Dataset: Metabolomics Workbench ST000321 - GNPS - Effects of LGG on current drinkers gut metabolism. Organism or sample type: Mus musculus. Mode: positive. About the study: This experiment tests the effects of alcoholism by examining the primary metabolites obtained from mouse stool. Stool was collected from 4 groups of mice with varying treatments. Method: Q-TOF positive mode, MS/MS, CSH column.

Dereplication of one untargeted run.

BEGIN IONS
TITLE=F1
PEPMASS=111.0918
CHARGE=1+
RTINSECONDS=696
42.036 6
46.024 4
50.048 3
53.975 5
55.043 6
56.050 91 C3H6N+ loss of C3H5N
56.087 4
78.917 4
81.041 15
85.079 3
95.061 12 C5H7N2+ loss of CH4
96.069 100
96.108 10
111.093 17 C6H11N2+ precursor
END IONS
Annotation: The ion is C6H11N2+.

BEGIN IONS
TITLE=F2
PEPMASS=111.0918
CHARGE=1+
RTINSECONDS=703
54.034 4 C3H4N+ loss of C3H7N
56.050 54 C3H6N+ loss of C3H5N
56.073 9
60.969 3
71.104 6
81.043 26
81.087 2
83.063 5
93.890 2
95.066 3
96.068 100
END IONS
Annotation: The ion is C6H11N2+.

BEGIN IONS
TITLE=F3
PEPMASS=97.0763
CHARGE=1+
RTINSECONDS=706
40.037 2
42.032 7
52.001 2
56.049 100 C3H6N+ loss of C2H3N
82.053 14
97.075 45 C5H9N2+ precursor
END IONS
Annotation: The ion is C5H9N2+.

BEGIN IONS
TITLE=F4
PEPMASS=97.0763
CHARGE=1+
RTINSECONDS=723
49.986 4
50.915 4
56.050 95 C3H6N+ loss of C2H3N
82.051 23
97.075 100 C5H9N2+ precursor
END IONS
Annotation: The ion is C5H9N2+.

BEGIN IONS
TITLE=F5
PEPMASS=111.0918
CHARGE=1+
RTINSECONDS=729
53.898 3
56.050 60 C3H6N+ loss of C3H5N
59.077 4
81.045 19 C4H5N2+ loss of C2H6
82.057 6
83.062 19
84.080 4 C5H10N+ loss of HCN
95.059 11
96.068 100
96.114 11
96.963 3
111.088 28
END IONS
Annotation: The ion is C6H11N2+. Likely class: Azoles.

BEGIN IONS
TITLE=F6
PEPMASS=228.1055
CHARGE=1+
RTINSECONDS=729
80.045 4
93.057 26 C6H7N+•
106.065 100 C7H8N+ loss of C4H10O2S
106.134 3
140.015 4
150.037 5 C8H8NS+ loss of C3H10O2
158.029 3
168.047 12 C8H10NOS+ loss of C3H8O
182.048 2
185.051 3
186.058 49 C8H12NO2S+ loss of C3H6
228.106 8 C11H18NO2S+ precursor
END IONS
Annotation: Likely formula C11H17NO2S ([M+H]+, ion C11H18NO2S+).
Structure candidates for C11H17NO2S [M+H]+, most likely first: N-(2-propan-2-ylsulfonylethyl)aniline, CC(C)S(=O)(=O)CCNc1ccccc1, p=0.18; something else, p=0.82

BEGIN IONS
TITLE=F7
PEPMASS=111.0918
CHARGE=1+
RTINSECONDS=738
42.038 5
55.043 19
56.051 16
68.049 12 C4H6N+ loss of C2H5N
81.043 24
83.058 26
83.099 3
86.109 3
95.061 23 C5H7N2+ loss of CH4
96.069 100
96.120 7
111.090 14 C6H11N2+ precursor
END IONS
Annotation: The ion is C6H11N2+.

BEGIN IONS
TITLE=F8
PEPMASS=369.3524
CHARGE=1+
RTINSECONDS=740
55.053 20
57.070 25 C4H9+
67.054 13 C5H7+
69.070 23 C5H9+
71.086 22 C5H11+
79.052 9
81.071 65 C6H9+
83.085 50 C6H11+
91.054 12 C7H7+
93.069 22 C7H9+
95.086 86 C7H11+
97.099 16
105.069 29 C8H9+
107.084 28
109.100 74 C8H13+
119.085 31 C9H11+
121.099 22
123.116 35 C9H15+
133.099 36
135.116 43 C10H15+
137.132 9 C10H17+
147.116 100 C11H15+
149.131 28
159.119 13
161.132 73 C12H17+
163.150 15
175.147 37 C13H19+ loss of C14H26
189.164 17 C14H21+ loss of C13H24
193.190 9
201.160 19
203.179 15 C15H23+ loss of C12H22
215.178 31 C16H23+ loss of C11H22
217.198 15
243.209 8
247.241 20 C18H31+ loss of C9H14
369.354 31 C27H45+ precursor
END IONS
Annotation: The ion is C27H45+. Likely class: Steroids and steroid derivatives.
Structure candidates, most likely first: Cholestan-3-One, CC(C)CCCC(C)C1CCC2C3CCC4CC(=O)CCC4(C)C3CCC12C as [M+H-H2O]+, p=0.18; 5-beta-cholestan-3-beta,6-beta-diol, CC(C)CCCC(C)C1CCC2C3CC(O)C4CC(O)CCC4(C)C3CCC12C as [M+H-2H2O]+, p=0.07; 5beta-cholestane-3alpha,7alpha-diol, CC(C)CCCC(C)C1CCC2C3C(O)CC4CC(O)CCC4(C)C3CCC12C as [M+H-2H2O]+, p=0.06; 5alpha-Hydroxycholesterol, CC(C)CCCC(C)C1CCC2C3CCC4(O)CC(O)CCC4(C)C3CCC12C as [M+H-2H2O]+, p=0.06; CC(C)CCCC(C)C1CCC2C3CCC4CC(O)CC(O)C4(C)C3CCC12C as [M+H-2H2O]+, p=0.05; something else, p=0.58

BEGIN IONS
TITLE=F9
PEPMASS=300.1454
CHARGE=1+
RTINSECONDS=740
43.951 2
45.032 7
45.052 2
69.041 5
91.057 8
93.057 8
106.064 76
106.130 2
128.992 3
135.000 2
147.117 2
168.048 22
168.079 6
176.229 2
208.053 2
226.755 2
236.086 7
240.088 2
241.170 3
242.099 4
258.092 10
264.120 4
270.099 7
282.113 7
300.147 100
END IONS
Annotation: No annotation.

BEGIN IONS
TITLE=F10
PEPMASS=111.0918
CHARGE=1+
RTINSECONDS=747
54.036 7
56.049 53 C3H6N+ loss of C3H5N
56.086 4
81.042 9
83.060 11 C4H7N2+ loss of C2H4
84.039 3
95.058 5
96.068 100
96.135 4
97.068 3
111.091 24 C6H11N2+ precursor
END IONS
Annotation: The ion is C6H11N2+. Likely class: Azoles.

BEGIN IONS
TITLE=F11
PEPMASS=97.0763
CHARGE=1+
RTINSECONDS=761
42.042 10
56.049 100 C3H6N+ loss of C2H3N
57.057 11
82.047 11
97.075 42 C5H9N2+ precursor
END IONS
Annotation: The ion is C5H9N2+.

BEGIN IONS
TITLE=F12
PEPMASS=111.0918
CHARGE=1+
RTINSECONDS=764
42.031 10
42.049 7
55.048 7
57.982 5
65.988 9
66.030 11
66.943 4
70.031 15
70.062 4
77.000 4
81.045 33 C4H5N2+ loss of C2H6
83.066 13
95.062 17
96.068 100
96.124 4
111.090 39
END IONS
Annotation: The ion is C6H11N2+.

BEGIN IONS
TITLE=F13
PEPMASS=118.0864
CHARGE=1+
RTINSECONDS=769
58.066 100 C3H8N+ loss of C2H4O2
59.074 37
97.912 15
99.866 5
105.889 5
END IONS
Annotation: The ion is C5H12NO2+.

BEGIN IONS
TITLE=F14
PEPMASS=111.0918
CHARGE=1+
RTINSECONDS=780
42.033 16 C2H4N+ loss of C4H7N
81.041 63
81.110 12
83.061 27 C4H7N2+ loss of C2H4
93.109 7
96.067 100
99.986 5
111.093 9
END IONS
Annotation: The ion is C6H11N2+. Likely class: Azoles.

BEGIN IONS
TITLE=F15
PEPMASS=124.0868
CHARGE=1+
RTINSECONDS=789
42.034 100 C2H4N+ loss of C4H6N2
42.055 13
80.050 3
83.059 34
83.094 4
124.086 18 C6H10N3+ precursor
END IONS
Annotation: The ion is C6H10N3+.

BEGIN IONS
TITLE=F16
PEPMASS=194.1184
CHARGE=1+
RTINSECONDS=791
56.049 31 C3H6N+ loss of C8H10O2
58.063 23
81.071 9
107.049 100 C7H7O+ loss of C4H9NO
107.092 5
113.859 4
131.850 6
135.043 57 C8H7O2+ loss of C3H9N
135.119 3
136.092 3
149.078 10
162.110 3
176.069 10
END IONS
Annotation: Likely formula C11H15NO2 ([M+H]+, ion C11H16NO2+).

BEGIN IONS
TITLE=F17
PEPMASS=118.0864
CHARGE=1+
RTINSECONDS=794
51.067 4
58.065 100 C3H8N+ loss of C2H4O2
59.072 14
102.039 6
118.089 18
END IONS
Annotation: The ion is C5H12NO2+.

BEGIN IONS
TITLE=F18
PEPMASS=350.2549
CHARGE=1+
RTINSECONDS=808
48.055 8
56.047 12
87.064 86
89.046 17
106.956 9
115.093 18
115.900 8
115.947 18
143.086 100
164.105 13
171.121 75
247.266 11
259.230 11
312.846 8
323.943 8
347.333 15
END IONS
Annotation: Unassigned.

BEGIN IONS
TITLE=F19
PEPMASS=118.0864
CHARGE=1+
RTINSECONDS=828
58.066 100 C3H8N+ loss of C2H4O2
59.033 7
74.913 5
97.942 8
END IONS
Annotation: The ion is C5H12NO2+.

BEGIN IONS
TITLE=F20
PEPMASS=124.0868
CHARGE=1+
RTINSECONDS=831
42.034 100 C2H4N+ loss of C4H6N2
66.033 16 C4H4N+ loss of C2H6N2
83.059 49 C4H7N2+ loss of C2H3N
124.085 45
END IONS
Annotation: The ion is C6H10N3+.
